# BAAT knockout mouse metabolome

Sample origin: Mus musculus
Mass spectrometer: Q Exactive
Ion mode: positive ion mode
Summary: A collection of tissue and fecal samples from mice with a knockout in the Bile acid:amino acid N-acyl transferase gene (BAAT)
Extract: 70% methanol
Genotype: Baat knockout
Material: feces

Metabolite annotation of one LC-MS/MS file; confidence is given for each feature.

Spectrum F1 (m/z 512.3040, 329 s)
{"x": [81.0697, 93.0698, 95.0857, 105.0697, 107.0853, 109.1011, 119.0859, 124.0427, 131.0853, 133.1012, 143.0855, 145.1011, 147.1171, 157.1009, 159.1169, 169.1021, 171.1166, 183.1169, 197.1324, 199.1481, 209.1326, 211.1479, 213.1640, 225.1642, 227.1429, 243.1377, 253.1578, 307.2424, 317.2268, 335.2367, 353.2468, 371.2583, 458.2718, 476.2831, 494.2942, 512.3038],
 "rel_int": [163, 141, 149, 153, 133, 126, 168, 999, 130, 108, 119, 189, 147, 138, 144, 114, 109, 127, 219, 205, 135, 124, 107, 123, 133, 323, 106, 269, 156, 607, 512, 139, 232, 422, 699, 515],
 "ion": ["C6H9+", "C7H9+", "C7H11+", "C8H9+", "C8H11+", "C8H13+", "C9H11+", "C3H10NO2S+", "C10H11+", "C10H13+", "C11H11+", "C11H13+", "C11H15+", "C12H13+", "C12H15+", "", "C13H15+", "C14H15+", "C15H17+", "C15H19+", "C16H17+", "C16H19+", "C16H21+", "C17H21+", "C16H19O+", "C16H19O2+", "C18H21O+", "", "C24H29+ loss of C3H17NO6S", "C24H31O+ loss of C3H15NO5S", "C24H33O2+ loss of C3H13NO4S", "", "", "", "", "C27H46NO6S+ (precursor)"]}
What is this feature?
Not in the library, but it fragments like (((3a,7a)-3,7-dihydroxy-12-oxo-24-oxocholan-24-yl)amino)ethanesulfonic acid (CC(CCC(=O)NCCS(=O)(=O)O)C1CCC2C3C(O)CC4CC(O)CCC4(C)C3CC(=O)C12C) offset by -1.9793 = +CH2 -O. 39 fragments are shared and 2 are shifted. Formula C27H45NO6S, [M+H]+. The formula is firmer than the structure.

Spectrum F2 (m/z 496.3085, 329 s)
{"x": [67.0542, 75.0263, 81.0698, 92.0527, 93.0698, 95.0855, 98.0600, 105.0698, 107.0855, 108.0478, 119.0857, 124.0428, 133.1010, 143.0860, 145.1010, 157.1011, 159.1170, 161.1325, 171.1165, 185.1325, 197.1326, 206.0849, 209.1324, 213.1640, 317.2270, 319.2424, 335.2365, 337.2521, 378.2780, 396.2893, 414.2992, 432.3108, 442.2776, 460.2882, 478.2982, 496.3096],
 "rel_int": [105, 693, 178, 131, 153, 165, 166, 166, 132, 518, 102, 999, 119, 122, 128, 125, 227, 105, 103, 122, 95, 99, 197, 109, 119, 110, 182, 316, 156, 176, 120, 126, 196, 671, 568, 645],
 "ion": ["C5H7+", "C3H7S+", "C6H9+", "C3H10NS+", "C7H9+", "C7H11+", "C5H8NO+", "C8H9+", "C8H11+", "C3H10NOS+", "C9H11+", "C3H10NO2S+", "C10H13+", "C11H11+", "C11H13+", "C12H13+", "C12H15+", "C12H17+", "C13H15+", "C14H17+", "C15H17+", "C8H16NO3S+", "C16H17+", "C16H21+", "C24H29+ loss of C3H17NO5S", "C24H31+ loss of C3H15NO5S", "C24H31O+ loss of C3H15NO4S", "C24H33O+ loss of C3H13NO4S", "C26H36NO+ loss of CH10O4S", "C26H38NO2+ loss of CH8O3S", "C26H40NO3+ loss of CH6O2S", "C26H42NO4+ loss of CH4OS", "C27H40NO2S+ loss of 3 H2O", "C27H42NO3S+ loss of 2 H2O", "C27H44NO4S+ loss of H2O", "C27H46NO5S+ (precursor)"]}
Best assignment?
Tentative composition C27H46NO5S+.

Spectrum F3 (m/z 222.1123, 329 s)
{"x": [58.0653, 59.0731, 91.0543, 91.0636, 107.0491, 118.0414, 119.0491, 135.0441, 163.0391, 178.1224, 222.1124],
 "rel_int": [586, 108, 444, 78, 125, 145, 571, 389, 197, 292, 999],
 "ion": ["C3H8N+ loss of C9H8O3", "", "C7H7+ loss of C5H9NO3", "", "C7H7O+ loss of C5H9NO2", "C8H6O+•", "C8H7O+ loss of C4H9NO2", "C8H7O2+ loss of C4H9NO", "C9H7O3+ loss of C3H9N", "C11H16NO+ loss of CO2", "C12H16NO3+ (precursor)"]}
Which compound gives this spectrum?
Composition C12H16NO3+; not identified further.

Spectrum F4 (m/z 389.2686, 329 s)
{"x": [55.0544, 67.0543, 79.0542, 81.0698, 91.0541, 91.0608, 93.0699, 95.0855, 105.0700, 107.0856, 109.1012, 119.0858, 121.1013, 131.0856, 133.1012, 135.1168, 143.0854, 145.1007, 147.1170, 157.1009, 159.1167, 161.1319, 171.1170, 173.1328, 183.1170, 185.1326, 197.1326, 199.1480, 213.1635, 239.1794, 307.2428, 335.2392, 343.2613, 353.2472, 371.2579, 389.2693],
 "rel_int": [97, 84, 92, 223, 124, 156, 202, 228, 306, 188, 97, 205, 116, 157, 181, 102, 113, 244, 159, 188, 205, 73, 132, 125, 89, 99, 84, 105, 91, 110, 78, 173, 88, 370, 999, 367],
 "ion": ["C4H7+", "C5H7+", "C6H7+", "C6H9+", "C7H7+", "", "C7H9+", "C7H11+", "C8H9+", "C8H11+", "C8H13+", "C9H11+", "C9H13+", "C10H11+", "C10H13+", "C10H15+", "C11H11+", "C11H13+", "C11H15+", "C12H13+", "C12H15+", "C12H17+", "C13H15+", "C13H17+", "C14H15+", "C14H17+", "C15H17+ loss of C9H20O4", "C15H19+ loss of C9H18O4", "C16H21+ loss of C8H16O4", "C18H23+ loss of C6H14O4", "C23H31+ loss of CH6O4", "", "", "C24H33O2+ loss of 2 H2O", "C24H35O3+ loss of H2O", "C24H37O4+ (precursor)"]}
Identity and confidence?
Composition C24H37O4+; not identified further. Likely class: Steroids and steroid derivatives. Possibly formed in the source.

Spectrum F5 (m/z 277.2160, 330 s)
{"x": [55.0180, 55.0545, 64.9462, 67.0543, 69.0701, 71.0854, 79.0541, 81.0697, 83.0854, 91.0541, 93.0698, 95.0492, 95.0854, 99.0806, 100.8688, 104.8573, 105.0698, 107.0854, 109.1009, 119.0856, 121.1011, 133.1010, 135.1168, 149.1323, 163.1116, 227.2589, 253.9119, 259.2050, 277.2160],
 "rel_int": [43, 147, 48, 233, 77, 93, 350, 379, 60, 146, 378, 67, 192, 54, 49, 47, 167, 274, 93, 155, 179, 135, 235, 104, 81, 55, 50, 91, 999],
 "ion": ["C3H3O+", "C4H7+", "", "C5H7+", "C5H9+", "C5H11+", "C6H7+ loss of C12H22O2", "C6H9+ loss of C12H20O2", "C6H11+ loss of C12H18O2", "C7H7+ loss of C11H22O2", "C7H9+ loss of C11H20O2", "C6H7O+ loss of C12H22O", "C7H11+ loss of C11H18O2", "C6H11O+ loss of C12H18O", "", "", "C8H9+ loss of C10H20O2", "C8H11+ loss of C10H18O2", "C8H13+ loss of C10H16O2", "C9H11+ loss of C9H18O2", "C9H13+ loss of C9H16O2", "C10H13+ loss of C8H16O2", "C10H15+ loss of C8H14O2", "C11H17+ loss of C7H12O2", "C11H15O+ loss of C7H14O", "", "", "C18H27O+ loss of H2O", "C18H29O2+ (precursor)"]}
What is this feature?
Composition C18H29O2+; not identified further.

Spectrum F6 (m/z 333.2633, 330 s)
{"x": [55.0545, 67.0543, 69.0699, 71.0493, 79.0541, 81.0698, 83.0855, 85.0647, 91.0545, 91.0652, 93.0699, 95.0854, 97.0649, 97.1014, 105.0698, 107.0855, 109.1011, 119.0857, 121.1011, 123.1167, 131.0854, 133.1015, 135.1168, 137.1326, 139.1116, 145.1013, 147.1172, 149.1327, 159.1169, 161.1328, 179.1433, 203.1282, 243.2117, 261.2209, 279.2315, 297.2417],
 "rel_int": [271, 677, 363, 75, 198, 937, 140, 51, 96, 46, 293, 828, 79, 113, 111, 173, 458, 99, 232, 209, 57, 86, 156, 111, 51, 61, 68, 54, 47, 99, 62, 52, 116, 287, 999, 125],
 "ion": ["C4H7+", "C5H7+", "C5H9+", "C4H7O+", "C6H7+", "C6H9+", "C6H11+", "C5H9O+", "C7H7+", "", "C7H9+", "C7H11+", "C6H9O+", "C7H13+", "C8H9+", "C8H11+", "C8H13+", "C9H11+", "C9H13+", "C9H15+", "C10H11+", "C10H13+", "C10H15+ loss of C8H22O5", "C10H17+ loss of C8H20O5", "C9H15O+ loss of C9H22O4", "C11H13+ loss of C7H24O5", "C11H15+ loss of C7H22O5", "C11H17+ loss of C7H20O5", "C12H15+ loss of C6H22O5", "C12H17+ loss of C6H20O5", "C12H19O+ loss of C6H18O4", "C10H19O4+ loss of C8H18O", "", "C18H29O+ loss of H8O4", "C18H31O2+ loss of 3 H2O", "C18H33O3+ loss of 2 H2O"]}
Annotation?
Ion C18H37O5+, likely [M+H]+ of C18H36O5; structure open.
Candidates for C18H36O5 [M+H]+, with the chance of each: CCCCCC(O)C(O)CC(O)CCCCCCCCC(=O)O (in silico), p=0.05 | 9,10,13-trihydroxystearic acid, CCCCCC(O)CCC(O)C(O)CCCCCCCC(=O)O, p=0.04 | 9,12,13-trihydroxyoctadecanoic acid, CCCCCC(O)C(O)CCC(O)CCCCCCCC(=O)O (in silico), p=0.03 | something else, p=0.88

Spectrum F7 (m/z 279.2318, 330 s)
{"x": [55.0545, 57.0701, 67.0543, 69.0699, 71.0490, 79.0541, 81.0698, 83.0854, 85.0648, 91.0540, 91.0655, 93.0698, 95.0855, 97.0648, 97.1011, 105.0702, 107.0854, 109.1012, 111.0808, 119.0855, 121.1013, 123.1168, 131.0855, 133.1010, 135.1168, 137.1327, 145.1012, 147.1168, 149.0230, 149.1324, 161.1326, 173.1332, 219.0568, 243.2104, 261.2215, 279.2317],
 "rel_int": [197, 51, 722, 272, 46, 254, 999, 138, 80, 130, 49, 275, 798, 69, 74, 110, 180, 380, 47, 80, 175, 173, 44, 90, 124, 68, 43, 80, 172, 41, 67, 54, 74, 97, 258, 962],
 "ion": ["C4H7+", "C4H9+", "C5H7+", "C5H9+", "C4H7O+", "C6H7+", "C6H9+ loss of C12H22O2", "C6H11+ loss of C12H20O2", "C5H9O+ loss of C13H22O", "C7H7+ loss of C11H24O2", "", "C7H9+ loss of C11H22O2", "C7H11+ loss of C11H20O2", "C6H9O+ loss of C12H22O", "C7H13+ loss of C11H18O2", "C8H9+ loss of C10H22O2", "C8H11+ loss of C10H20O2", "C8H13+ loss of C10H18O2", "C7H11O+ loss of C11H20O", "C9H11+ loss of C9H20O2", "C9H13+ loss of C9H18O2", "C9H15+ loss of C9H16O2", "C10H11+ loss of C8H20O2", "C10H13+ loss of C8H18O2", "C10H15+ loss of C8H16O2", "C10H17+ loss of C8H14O2", "C11H13+ loss of C7H18O2", "C11H15+ loss of C7H16O2", "", "C11H17+ loss of C7H14O2", "C12H17+ loss of C6H14O2", "", "", "C18H27+ loss of 2 H2O", "C18H29O+ loss of H2O", "C18H31O2+ (precursor)"]}
Which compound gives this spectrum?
Composition C18H31O2+; not identified further.

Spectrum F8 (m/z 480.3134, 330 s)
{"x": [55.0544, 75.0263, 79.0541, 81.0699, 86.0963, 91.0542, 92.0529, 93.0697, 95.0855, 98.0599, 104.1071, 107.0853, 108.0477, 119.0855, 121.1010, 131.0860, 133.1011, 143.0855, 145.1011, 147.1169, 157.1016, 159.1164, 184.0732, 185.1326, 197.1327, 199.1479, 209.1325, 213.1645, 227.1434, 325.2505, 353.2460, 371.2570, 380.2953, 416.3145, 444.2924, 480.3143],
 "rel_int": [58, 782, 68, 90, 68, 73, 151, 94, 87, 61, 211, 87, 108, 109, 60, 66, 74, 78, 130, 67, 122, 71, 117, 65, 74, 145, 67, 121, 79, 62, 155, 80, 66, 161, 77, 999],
 "ion": ["", "C3H7S+", "C6H7+", "C6H9+", "", "C7H7+", "C3H10NS+", "C7H9+", "C7H11+", "", "", "C8H11+", "", "C9H11+", "C9H13+", "C10H11+", "C10H13+", "C11H11+", "C11H13+", "C11H15+", "C12H13+", "C12H15+", "", "C14H17+", "C15H17+", "C15H19+", "C16H17+", "C16H21+", "C16H19O+", "", "C24H33O2+ loss of C3H13NO2S", "", "", "", "C27H42NO2S+ loss of 2 H2O", "C27H46NO4S+ (precursor)"]}
Best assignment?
Level 3: related to the [M+H]+ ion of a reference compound, CSCCNC1CCC2(C)C(C1)CC(O)C1C2CC(O)C2(C)C(C(C)CCC(=O)O)CCC12, with -H2 (-2.0157 Da). 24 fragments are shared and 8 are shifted. That gives C27H45NO4S ([M+H]+). The link is tentative.

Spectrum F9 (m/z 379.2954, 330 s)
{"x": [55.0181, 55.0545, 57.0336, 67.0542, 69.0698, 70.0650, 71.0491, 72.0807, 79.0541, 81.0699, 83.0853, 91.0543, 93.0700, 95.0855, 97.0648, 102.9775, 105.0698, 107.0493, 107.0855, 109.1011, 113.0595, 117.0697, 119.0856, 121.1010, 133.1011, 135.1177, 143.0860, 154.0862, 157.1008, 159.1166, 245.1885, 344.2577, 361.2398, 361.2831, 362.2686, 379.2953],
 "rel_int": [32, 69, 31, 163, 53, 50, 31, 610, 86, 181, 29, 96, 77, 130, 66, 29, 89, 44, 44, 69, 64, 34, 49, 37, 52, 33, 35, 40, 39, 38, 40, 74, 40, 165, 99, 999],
 "ion": ["C3H3O+", "C4H7+", "C3H5O+", "C5H7+", "C5H9+", "C4H8N+", "C4H7O+", "C4H10N+", "C6H7+", "C6H9+", "C6H11+", "C7H7+", "C7H9+", "C7H11+", "C6H9O+", "", "C8H9+", "C7H7O+", "C8H11+", "C8H13+", "C6H9O2+", "C9H9+", "C9H11+", "C9H13+", "C10H13+", "C10H15+", "C11H11+", "C8H12NO2+", "C12H13+", "C12H15+", "", "C22H34NO2+ loss of H2O + NH3", "", "", "C22H36NO3+ loss of NH3", "C22H39N2O3+ (precursor)"]}
What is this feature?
Ion C22H39N2O3+, likely [M+H]+ of C22H38N2O3; structure open.

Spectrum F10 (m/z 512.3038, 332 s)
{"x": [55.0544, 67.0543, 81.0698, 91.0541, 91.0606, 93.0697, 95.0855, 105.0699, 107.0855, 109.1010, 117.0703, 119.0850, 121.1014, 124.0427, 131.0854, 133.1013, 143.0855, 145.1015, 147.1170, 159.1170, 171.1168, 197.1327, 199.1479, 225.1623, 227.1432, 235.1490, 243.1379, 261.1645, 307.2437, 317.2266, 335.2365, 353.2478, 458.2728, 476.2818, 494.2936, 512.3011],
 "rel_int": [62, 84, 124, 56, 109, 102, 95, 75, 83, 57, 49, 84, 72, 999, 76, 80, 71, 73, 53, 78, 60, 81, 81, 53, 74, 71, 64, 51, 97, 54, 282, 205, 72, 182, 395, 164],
 "ion": ["C4H7+", "C5H7+", "C6H9+", "C7H7+", "", "C7H9+", "C7H11+", "C8H9+", "C8H11+", "C8H13+", "C9H9+", "C9H11+", "C9H13+", "C3H10NO2S+", "C10H11+", "C10H13+", "C11H11+", "C11H13+", "C11H15+", "C12H15+", "C13H15+", "C15H17+", "C15H19+", "", "C16H19O+", "", "C16H19O2+", "C20H21+", "", "C24H29+ loss of C3H17NO6S", "C24H31O+ loss of C3H15NO5S", "C24H33O2+ loss of C3H13NO4S", "C27H40NO3S+ loss of 3 H2O", "C27H42NO4S+ loss of 2 H2O", "C27H44NO5S+ loss of H2O", "C27H46NO6S+ (precursor)"]}
Best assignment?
Composition C27H46NO6S+; not identified further.

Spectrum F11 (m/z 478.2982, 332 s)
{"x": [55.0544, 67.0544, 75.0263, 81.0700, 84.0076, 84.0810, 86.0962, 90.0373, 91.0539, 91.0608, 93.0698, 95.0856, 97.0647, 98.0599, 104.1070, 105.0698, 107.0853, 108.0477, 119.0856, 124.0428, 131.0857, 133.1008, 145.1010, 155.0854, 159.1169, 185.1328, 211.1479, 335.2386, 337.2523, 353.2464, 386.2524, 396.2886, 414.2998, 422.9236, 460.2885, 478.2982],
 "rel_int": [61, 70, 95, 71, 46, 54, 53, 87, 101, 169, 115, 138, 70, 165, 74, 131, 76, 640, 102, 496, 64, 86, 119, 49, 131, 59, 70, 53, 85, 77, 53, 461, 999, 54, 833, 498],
 "ion": ["C4H7+", "C5H7+", "C3H7S+", "C6H9+", "C3H2NO2+", "C5H10N+", "C5H12N+", "C3H8NS+", "C7H7+", "", "C7H9+", "C7H11+", "C6H9O+", "C5H8NO+", "C5H14NO+", "C8H9+", "C8H11+", "C3H10NOS+", "C9H11+", "C3H10NO2S+", "C10H11+", "C10H13+", "C11H13+", "C12H11+", "C12H15+", "C14H17+", "C16H19+", "", "C24H33O+ loss of C3H11NO3S", "C24H33O2+ loss of C3H11NO2S", "C24H36NOS+ loss of C3H8O3", "C26H38NO2+ loss of CH6O2S", "C26H40NO3+ loss of CH4OS", "", "C27H42NO3S+ loss of H2O", "C27H44NO4S+ (precursor)"]}
Best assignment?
Tentative composition C27H44NO4S+.

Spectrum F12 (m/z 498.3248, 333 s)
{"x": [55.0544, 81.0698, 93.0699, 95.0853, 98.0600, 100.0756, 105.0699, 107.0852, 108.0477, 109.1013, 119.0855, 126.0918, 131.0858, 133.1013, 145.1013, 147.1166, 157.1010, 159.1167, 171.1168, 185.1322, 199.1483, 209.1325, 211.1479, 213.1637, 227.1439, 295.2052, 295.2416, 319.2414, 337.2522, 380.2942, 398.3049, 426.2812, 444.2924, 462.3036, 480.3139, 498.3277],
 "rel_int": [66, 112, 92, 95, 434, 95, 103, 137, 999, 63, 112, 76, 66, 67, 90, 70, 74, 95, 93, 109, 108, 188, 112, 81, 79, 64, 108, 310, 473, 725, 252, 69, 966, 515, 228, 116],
 "ion": ["C4H7+", "C6H9+", "C7H9+", "C7H11+", "C5H8NO+", "C5H10NO+", "C8H9+", "C8H11+", "C3H10NOS+", "C8H13+", "C9H11+", "C7H12NO+", "C10H11+", "C10H13+", "C11H13+", "C11H15+", "C12H13+", "C12H15+", "C13H15+", "C14H17+", "C15H19+", "C16H17+", "C16H19+", "C16H21+", "", "", "", "C24H31+ loss of C3H17NO5S", "C24H33O+ loss of C3H15NO4S", "C26H38NO+ loss of CH10O4S", "C26H40NO2+ loss of CH8O3S", "C27H40NOS+ loss of H8O4", "C27H42NO2S+ loss of 3 H2O", "C27H44NO3S+ loss of 2 H2O", "C27H46NO4S+ loss of H2O", "C27H48NO5S+ (precursor)"]}
Annotation?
Composition C27H48NO5S+; not identified further.

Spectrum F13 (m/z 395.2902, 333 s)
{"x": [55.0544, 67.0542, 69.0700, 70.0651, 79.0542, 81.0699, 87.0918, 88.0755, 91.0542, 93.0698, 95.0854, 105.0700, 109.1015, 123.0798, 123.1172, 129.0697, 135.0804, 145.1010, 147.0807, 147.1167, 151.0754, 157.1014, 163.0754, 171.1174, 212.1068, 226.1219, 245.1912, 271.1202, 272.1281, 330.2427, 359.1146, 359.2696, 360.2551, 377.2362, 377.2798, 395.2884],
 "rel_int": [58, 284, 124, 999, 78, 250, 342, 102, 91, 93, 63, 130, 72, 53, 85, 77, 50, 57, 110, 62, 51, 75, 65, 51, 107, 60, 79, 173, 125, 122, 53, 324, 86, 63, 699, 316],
 "ion": ["C4H7+", "C5H7+", "C5H9+", "C4H8N+", "C6H7+", "C6H9+", "C4H11N2+", "C4H10NO+", "C7H7+", "C7H9+", "C7H11+", "C8H9+", "C8H13+", "C8H11O+", "C9H15+", "C10H9+", "C9H11O+", "C11H13+", "C10H11O+", "C11H15+", "C9H11O2+", "C12H13+", "C10H11O2+", "C13H15+", "C14H14NO+ loss of C8H25NO3", "", "", "", "", "C21H32NO2+ loss of CH7NO2", "", "C22H35N2O2+ loss of 2 H2O", "", "", "C22H37N2O3+ loss of H2O", "C22H39N2O4+ (precursor)"]}
Annotation?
Composition C22H39N2O4+; not identified further.

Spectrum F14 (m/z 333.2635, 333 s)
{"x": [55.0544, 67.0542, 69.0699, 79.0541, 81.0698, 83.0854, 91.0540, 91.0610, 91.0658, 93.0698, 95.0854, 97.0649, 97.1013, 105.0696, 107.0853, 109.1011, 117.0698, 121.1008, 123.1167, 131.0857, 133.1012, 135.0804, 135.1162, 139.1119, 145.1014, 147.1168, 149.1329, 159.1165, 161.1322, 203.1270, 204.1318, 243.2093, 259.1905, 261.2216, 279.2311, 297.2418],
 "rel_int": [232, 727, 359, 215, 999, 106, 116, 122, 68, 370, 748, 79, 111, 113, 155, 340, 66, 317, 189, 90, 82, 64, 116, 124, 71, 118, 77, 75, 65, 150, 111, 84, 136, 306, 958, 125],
 "ion": ["C4H7+", "C5H7+", "C5H9+", "C6H7+", "C6H9+", "C6H11+", "C7H7+", "", "", "C7H9+", "C7H11+", "C6H9O+", "C7H13+", "C8H9+", "C8H11+", "C8H13+", "C9H9+", "C9H13+", "C9H15+", "C10H11+", "C10H13+", "C9H11O+ loss of C9H26O4", "C10H15+ loss of C8H22O5", "C9H15O+ loss of C9H22O4", "C11H13+ loss of C7H24O5", "C11H15+ loss of C7H22O5", "C11H17+ loss of C7H20O5", "C12H15+ loss of C6H22O5", "C12H17+ loss of C6H20O5", "C10H19O4+ loss of C8H18O", "", "", "C14H27O4+ loss of C4H10O", "C18H29O+ loss of H8O4", "C18H31O2+ loss of 3 H2O", "C18H33O3+ loss of 2 H2O"]}
What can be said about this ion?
Ion C18H37O5+, likely [M+H]+ of C18H36O5; structure open.
Candidates for C18H36O5 [M+H]+, with the chance of each: CCCCCC(O)C(O)CC(O)CCCCCCCCC(=O)O (in silico), p=0.05 | 9,10,13-trihydroxystearic acid, CCCCCC(O)CCC(O)C(O)CCCCCCCC(=O)O, p=0.04 | 9,12,13-trihydroxyoctadecanoic acid, CCCCCC(O)C(O)CCC(O)CCCCCCCC(=O)O (in silico), p=0.03 | something else, p=0.88

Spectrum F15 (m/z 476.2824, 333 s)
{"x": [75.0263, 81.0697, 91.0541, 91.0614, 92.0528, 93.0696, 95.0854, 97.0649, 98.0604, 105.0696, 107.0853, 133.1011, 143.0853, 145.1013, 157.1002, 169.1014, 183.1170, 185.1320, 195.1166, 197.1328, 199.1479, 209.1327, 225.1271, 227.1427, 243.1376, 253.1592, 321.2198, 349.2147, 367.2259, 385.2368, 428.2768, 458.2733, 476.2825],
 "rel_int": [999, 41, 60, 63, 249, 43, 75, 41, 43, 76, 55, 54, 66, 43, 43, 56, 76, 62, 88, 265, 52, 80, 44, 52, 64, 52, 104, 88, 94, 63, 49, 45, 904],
 "ion": ["C3H7S+", "C6H9+", "C7H7+", "", "C3H10NS+", "C7H9+", "C7H11+", "C6H9O+", "C5H8NO+", "C8H9+", "C8H11+", "C10H13+", "C11H11+", "C11H13+", "C12H13+", "C13H13+", "C14H15+", "C14H17+", "C15H15+", "C15H17+", "C15H19+", "C16H17+", "C16H17O+", "C16H19O+", "C16H19O2+", "C18H21O+", "C23H29O+ loss of C4H13NO3S", "C24H29O2+ loss of C3H13NO2S", "C24H31O3+ loss of C3H11NOS", "C24H33O4+ loss of C3H9NS", "", "C27H40NO3S+ loss of H2O", "C27H42NO4S+ (precursor)"]}
Best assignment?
Composition C27H42NO4S+; not identified further.

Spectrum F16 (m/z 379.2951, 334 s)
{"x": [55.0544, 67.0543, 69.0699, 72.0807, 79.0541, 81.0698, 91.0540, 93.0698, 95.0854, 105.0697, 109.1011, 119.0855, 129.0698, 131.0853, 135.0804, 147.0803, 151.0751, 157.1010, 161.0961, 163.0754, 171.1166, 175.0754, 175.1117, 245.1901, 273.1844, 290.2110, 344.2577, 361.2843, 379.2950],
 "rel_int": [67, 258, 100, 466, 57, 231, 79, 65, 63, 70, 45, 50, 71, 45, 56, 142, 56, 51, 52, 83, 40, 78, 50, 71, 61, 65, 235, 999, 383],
 "ion": ["C4H7+", "C5H7+", "C5H9+", "C4H10N+", "C6H7+", "C6H9+", "C7H7+", "C7H9+", "C7H11+", "C8H9+", "C8H13+", "C9H11+", "C10H9+", "C10H11+", "C9H11O+", "C10H11O+", "C9H11O2+", "C12H13+", "C11H13O+", "C10H11O2+", "C13H15+", "C11H11O2+", "C12H15O+", "C17H25O+ loss of C5H14N2O2", "", "C18H28NO2+ loss of C4H11NO", "C22H34NO2+ loss of H2O + NH3", "C22H37N2O2+ loss of H2O", "C22H39N2O3+ (precursor)"]}
What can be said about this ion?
Ion C22H39N2O3+, likely [M+H]+ of C22H38N2O3; structure open.

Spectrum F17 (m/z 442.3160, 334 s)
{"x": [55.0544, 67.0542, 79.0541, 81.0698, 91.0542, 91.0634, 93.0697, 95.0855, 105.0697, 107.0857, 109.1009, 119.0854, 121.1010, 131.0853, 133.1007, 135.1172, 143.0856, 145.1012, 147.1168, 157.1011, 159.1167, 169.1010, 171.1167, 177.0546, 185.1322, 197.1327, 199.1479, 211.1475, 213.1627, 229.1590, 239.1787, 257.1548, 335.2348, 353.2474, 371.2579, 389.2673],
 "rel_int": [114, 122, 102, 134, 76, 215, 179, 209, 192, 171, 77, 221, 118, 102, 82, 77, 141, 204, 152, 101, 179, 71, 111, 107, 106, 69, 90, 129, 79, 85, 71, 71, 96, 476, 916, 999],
 "ion": ["C4H7+", "C5H7+", "C6H7+", "C6H9+", "", "", "C7H9+", "C7H11+", "C8H9+", "C8H11+", "", "C9H11+", "C9H13+", "C10H11+", "C10H13+", "", "C11H11+", "C11H13+", "C11H15+", "C12H13+", "C12H15+", "C13H13+", "C13H15+", "", "C14H17+", "C15H17+", "C15H19+", "C16H19+", "", "C16H21O+", "", "", "", "C24H33O2+ loss of H11NO4", "C24H35O3+ loss of H9NO3", "C24H37O4+ loss of 2 H2O + NH3"]}
What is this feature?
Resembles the [M+NH4]+ spectrum of 3-Dehydrocholic acid (CC(CCC(=O)O)C1CCC2C3C(O)CC4CC(=O)CCC4(C)C3CC(O)C12C, m/z 424.3057); the precursor differs by +H2O. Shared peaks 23, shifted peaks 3. Ion formula C24H44NO6+. The link is tentative.

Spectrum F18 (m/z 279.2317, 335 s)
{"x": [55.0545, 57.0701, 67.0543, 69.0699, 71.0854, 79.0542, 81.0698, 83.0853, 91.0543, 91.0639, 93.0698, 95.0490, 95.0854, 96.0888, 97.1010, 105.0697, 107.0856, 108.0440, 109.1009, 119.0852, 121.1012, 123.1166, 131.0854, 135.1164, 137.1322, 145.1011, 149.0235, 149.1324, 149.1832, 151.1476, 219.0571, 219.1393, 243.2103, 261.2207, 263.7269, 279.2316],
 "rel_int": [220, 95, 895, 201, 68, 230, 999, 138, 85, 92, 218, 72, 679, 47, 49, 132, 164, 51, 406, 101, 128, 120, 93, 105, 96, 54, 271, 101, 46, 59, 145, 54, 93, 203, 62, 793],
 "ion": ["C4H7+", "C4H9+", "C5H7+", "C5H9+", "C5H11+", "C6H7+", "C6H9+ loss of C12H22O2", "C6H11+ loss of C12H20O2", "C7H7+ loss of C11H24O2", "", "C7H9+ loss of C11H22O2", "C6H7O+ loss of C12H24O", "C7H11+ loss of C11H20O2", "", "C7H13+ loss of C11H18O2", "C8H9+ loss of C10H22O2", "C8H11+ loss of C10H20O2", "", "C8H13+ loss of C10H18O2", "C9H11+ loss of C9H20O2", "C9H13+ loss of C9H18O2", "C9H15+ loss of C9H16O2", "C10H11+ loss of C8H20O2", "C10H15+ loss of C8H16O2", "C10H17+ loss of C8H14O2", "C11H13+ loss of C7H18O2", "", "C11H17+ loss of C7H14O2", "", "C11H19+ loss of C7H12O2", "", "", "C18H27+ loss of 2 H2O", "C18H29O+ loss of H2O", "", "C18H31O2+ (precursor)"]}
Best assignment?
Composition C18H31O2+; not identified further.
